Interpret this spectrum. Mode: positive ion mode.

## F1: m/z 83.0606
strong (>30%): 56.0500 [C3H6N+ loss of HCN] 83.0606 [precursor]
medium (5-30%): 53.0028 55.0548 59.0497 71.0295 74.0968 80.0347
weak (<5%): 55.0184 56.9653 57.0704 60.0221 61.0289 67.0546 69.0578 72.0283 74.0604
Annotation: C4H7N2+; most likely C4H6N2 as [M+H]+. No structure assigned. Retention 76 s.
Structure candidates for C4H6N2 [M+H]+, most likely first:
  Fomepizole, Cc1cn[nH]c1, p=0.32
  4-methylimidazole, Cc1cnc[nH]1, p=0.06
  not listed, p=0.62

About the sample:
Source: Mus musculus
Instrument: Q-Exactive
This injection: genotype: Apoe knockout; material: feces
Project: ApoEKO IHC mousegut
